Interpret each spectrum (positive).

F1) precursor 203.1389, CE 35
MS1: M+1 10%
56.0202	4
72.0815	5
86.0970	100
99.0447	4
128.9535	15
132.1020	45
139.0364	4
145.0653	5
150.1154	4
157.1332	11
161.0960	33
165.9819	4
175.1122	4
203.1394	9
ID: Likely formula C9H18N2O3 ([M+H]+, ion C9H19N2O3+). Observed at 3.6 min.
Structure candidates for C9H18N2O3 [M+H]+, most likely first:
Ala-Ile, CCC(C)C(NC(=O)C(C)N)C(=O)O: 0.11
Ala-Leu, CC(C)CC(NC(=O)C(C)N)C(=O)O: 0.06
none of these: 0.83
Annotated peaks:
72.0815 = C4H10N+
86.0970 = C5H12N+
132.1020 = C6H14NO2+
157.1332 = C8H17N2O+
203.1394 = C9H19N2O3+ (precursor)

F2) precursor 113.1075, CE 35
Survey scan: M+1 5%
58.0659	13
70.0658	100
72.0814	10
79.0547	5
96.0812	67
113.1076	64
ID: The ion is C6H13N2+. Observed at 3.7 min.
Annotated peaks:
58.0659 = C3H8N+
70.0658 = C4H8N+
72.0814 = C4H10N+
96.0812 = C6H10N+
113.1076 = C6H13N2+ (precursor)

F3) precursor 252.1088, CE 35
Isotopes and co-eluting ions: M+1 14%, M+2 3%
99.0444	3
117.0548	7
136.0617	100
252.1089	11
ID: Level 2: Deoxyadenosine | C10H13N5O3 | [M+H]+ | Nc1ncnc2c1ncn2C1CC(O)C(CO)O1. Belongs to Nucleosides, nucleotides, and analogues / Purine nucleosides. Observed at 3.6 min.
Annotated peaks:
99.0444 = C5H7O2+
117.0548 = C5H9O3+
136.0617 = C5H6N5+ protonated adenine
252.1089 = C10H14N5O3+ (precursor)

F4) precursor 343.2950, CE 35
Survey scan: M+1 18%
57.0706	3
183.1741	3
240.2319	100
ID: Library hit: Lauramidopropyl betaine; C19H39N2O3; [M]+; CCCCCCCCCCCC(=O)NCCC[N+](C)(C)CC(=O)O. Branching and double-bond position are not determined by this spectrum. Observed at 3.7 min.
Annotated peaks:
57.0706 = C4H9+
240.2319 = C15H30NO+

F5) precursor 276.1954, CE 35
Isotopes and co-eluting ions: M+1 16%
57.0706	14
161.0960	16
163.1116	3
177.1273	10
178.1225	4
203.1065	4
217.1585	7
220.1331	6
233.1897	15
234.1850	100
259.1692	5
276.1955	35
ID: The ion is C17H26NO2+. Observed at 3.6 min.
Structure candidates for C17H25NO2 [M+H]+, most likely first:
CC(C)(C)c1cc(C2CC(=O)N2)cc(C(C)(C)C)c1O (in silico): 0.10
3-(3,5-ditert-butyl-2-hydroxyphenyl)prop-2-enamide, CC(C)(C)c1cc(C=CC(N)=O)c(O)c(C(C)(C)C)c1: 0.03
none of these: 0.87
Annotated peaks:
57.0706 = C4H9+
161.0960 = C11H13O+
177.1273 = C12H17O+
203.1065 = C13H15O2+
217.1585 = C15H21O+
220.1331 = C13H18NO2+
233.1897 = C16H25O+
234.1850 = C15H24NO+
259.1692 = C17H23O2+
276.1955 = C17H26NO2+ (precursor)

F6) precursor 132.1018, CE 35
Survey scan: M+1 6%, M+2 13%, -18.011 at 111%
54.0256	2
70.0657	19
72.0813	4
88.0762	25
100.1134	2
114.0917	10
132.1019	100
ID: The ion is C6H14NO2+. Observed at 3.7 min.
Annotated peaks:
70.0657 = C4H8N+
72.0813 = C4H10N+
88.0762 = C4H10NO+
114.0917 = C6H12NO+
132.1019 = C6H14NO2+ (precursor)

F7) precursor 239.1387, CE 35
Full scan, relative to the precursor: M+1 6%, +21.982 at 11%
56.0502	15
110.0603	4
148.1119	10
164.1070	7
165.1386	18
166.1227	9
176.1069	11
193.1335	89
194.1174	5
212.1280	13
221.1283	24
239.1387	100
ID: The ion is C12H19N2O3+. Observed at 3.6 min.
Annotated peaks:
56.0502 = C3H6N+
110.0603 = C6H8NO+
148.1119 = C10H14N+
164.1070 = C10H14NO+
165.1386 = C10H17N2+
166.1227 = C10H16NO+
176.1069 = C11H14NO+
193.1335 = C11H17N2O+
194.1174 = C11H16NO2+
212.1280 = C11H18NO3+
221.1283 = C12H17N2O2+
239.1387 = C12H19N2O3+ (precursor)

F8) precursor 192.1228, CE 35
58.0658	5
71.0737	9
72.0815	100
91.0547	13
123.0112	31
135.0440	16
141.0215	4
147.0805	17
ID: The ion is C8H18NO4+. Observed at 3.6 min.
Annotated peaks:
58.0658 = C3H8N+
72.0815 = C4H10N+
91.0547 = C7H7+

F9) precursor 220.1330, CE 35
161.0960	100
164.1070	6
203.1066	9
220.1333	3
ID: The ion is C13H18NO2+. Observed at 3.6 min.
Annotated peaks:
161.0960 = C11H13O+
164.1070 = C10H14NO+
203.1066 = C13H15O2+
220.1333 = C13H18NO2+ (precursor)

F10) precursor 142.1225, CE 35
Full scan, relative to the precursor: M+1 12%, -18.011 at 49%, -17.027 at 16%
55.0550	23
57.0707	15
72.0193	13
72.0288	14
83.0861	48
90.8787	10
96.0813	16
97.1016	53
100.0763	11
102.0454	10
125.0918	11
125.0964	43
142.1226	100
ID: The ion is C8H16NO+. Observed at 3.5 min.
Structure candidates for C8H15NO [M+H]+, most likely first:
4-methyl-5-propylpyrrolidin-2-one, CCCC1NC(=O)CC1C: 0.13
3,4,4,5-tetramethylpyrrolidin-2-one, CC1NC(=O)C(C)C1(C)C: 0.06
none of these: 0.81
Annotated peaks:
55.0550 = C4H7+
57.0707 = C4H9+
83.0861 = C6H11+
96.0813 = C6H10N+
97.1016 = C7H13+
100.0763 = C5H10NO+
125.0964 = C8H13O+
142.1226 = C8H16NO+ (precursor)

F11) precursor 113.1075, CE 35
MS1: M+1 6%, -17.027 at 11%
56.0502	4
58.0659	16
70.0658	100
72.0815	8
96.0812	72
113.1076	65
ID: Likely formula C6H12N2 ([M+H]+, ion C6H13N2+). Observed at 3.5 min.
Annotated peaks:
58.0659 = C3H8N+
70.0658 = C4H8N+
72.0815 = C4H10N+
96.0812 = C6H10N+
113.1076 = C6H13N2+ (precursor)

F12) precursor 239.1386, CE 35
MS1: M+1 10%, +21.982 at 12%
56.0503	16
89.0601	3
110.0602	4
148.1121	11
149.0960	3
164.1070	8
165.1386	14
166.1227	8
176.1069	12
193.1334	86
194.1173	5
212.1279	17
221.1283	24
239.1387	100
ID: The ion is C12H19N2O3+. Likely class: Carboxylic acids and derivatives. Observed at 3.8 min.
Annotated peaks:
56.0503 = C3H6N+
110.0602 = C6H8NO+
148.1121 = C10H14N+
164.1070 = C10H14NO+
165.1386 = C10H17N2+
166.1227 = C10H16NO+
176.1069 = C11H14NO+
193.1334 = C11H17N2O+
194.1173 = C11H16NO2+
212.1279 = C11H18NO3+
221.1283 = C12H17N2O2+
239.1387 = C12H19N2O3+ (precursor)

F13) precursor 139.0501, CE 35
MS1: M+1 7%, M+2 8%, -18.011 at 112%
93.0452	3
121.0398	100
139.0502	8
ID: Likely formula C6H6N2O2 ([M+H]+, ion C6H7N2O2+). Observed at 3.5 min.
Structure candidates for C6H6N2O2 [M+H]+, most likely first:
Urocanic acid, O=C(O)C=Cc1cnc[nH]1: 0.49
2-aminonicotinic acid, Nc1ncccc1C(=O)O: 0.08
none of these: 0.43
Annotated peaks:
121.0398 = C6H5N2O+
139.0502 = C6H7N2O2+ (precursor)

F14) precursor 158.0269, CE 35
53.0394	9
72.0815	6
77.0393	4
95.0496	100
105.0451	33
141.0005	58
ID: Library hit: Benzenesulfonamide; C6H7NO2S; [M+H]+; N=S(=O)(O)c1ccccc1. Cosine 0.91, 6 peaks. Observed at 3.5 min.
Annotated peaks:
53.0394 = C4H5+
77.0393 = C6H5+ phenyl
95.0496 = C6H7O+
141.0005 = C6H5O2S+

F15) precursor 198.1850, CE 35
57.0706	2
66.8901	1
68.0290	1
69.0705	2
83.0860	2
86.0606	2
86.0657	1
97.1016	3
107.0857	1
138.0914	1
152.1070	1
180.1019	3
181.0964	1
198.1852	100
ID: The ion is C12H24NO+. Observed at 3.6 min.
Annotated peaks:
57.0706 = C4H9+
69.0705 = C5H9+
83.0860 = C6H11+
86.0606 = C4H8NO+
97.1016 = C7H13+
107.0857 = C8H11+
198.1852 = C12H24NO+ (precursor)

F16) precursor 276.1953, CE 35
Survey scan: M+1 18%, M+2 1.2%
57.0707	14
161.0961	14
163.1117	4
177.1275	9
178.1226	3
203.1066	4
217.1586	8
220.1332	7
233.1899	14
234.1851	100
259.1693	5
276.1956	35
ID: The ion is C17H26NO2+. Observed at 3.8 min.
Annotated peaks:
57.0707 = C4H9+
161.0961 = C11H13O+
177.1275 = C12H17O+
203.1066 = C13H15O2+
217.1586 = C15H21O+
220.1332 = C13H18NO2+
233.1899 = C16H25O+
234.1851 = C15H24NO+
259.1693 = C17H23O2+
276.1956 = C17H26NO2+ (precursor)

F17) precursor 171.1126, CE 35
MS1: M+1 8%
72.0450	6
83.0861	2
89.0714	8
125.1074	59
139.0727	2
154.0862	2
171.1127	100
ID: Likely formula C8H14N2O2 ([M+H]+, ion C8H15N2O2+). Likely class: Carboxylic acids and derivatives. Observed at 3.6 min.
Annotated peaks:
72.0450 = C3H6NO+
89.0714 = C3H9N2O+
125.1074 = C7H13N2+
171.1127 = C8H15N2O2+ (precursor)

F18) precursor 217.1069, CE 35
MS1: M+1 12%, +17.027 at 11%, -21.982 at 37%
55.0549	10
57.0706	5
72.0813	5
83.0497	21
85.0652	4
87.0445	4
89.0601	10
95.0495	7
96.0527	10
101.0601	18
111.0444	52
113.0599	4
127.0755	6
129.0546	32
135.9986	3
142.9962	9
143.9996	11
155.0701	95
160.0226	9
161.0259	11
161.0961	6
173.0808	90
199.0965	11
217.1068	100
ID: The ion is C10H17O5+. Observed at 3.7 min.
Annotated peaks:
55.0549 = C4H7+
57.0706 = C4H9+
83.0497 = C5H7O+
85.0652 = C5H9O+
89.0601 = C4H9O2+
95.0495 = C6H7O+
101.0601 = C5H9O2+
111.0444 = C6H7O2+
127.0755 = C7H11O2+
129.0546 = C6H9O3+
155.0701 = C8H11O3+
173.0808 = C8H13O4+
199.0965 = C10H15O4+
217.1068 = C10H17O5+ (precursor)

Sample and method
Mass spectrometer: Q Exactive
This injection: setting: Puget Sound seawater, 8 m depth, summer; method: HILIC positive mode DDA; material: marine particulate matter on filter; dose: 90 nM; treatment: 13C7,15N-labelled homarine; time: 48 hours; latitude and longitude as deposited: 48.15 N, 123.01 W
Dataset: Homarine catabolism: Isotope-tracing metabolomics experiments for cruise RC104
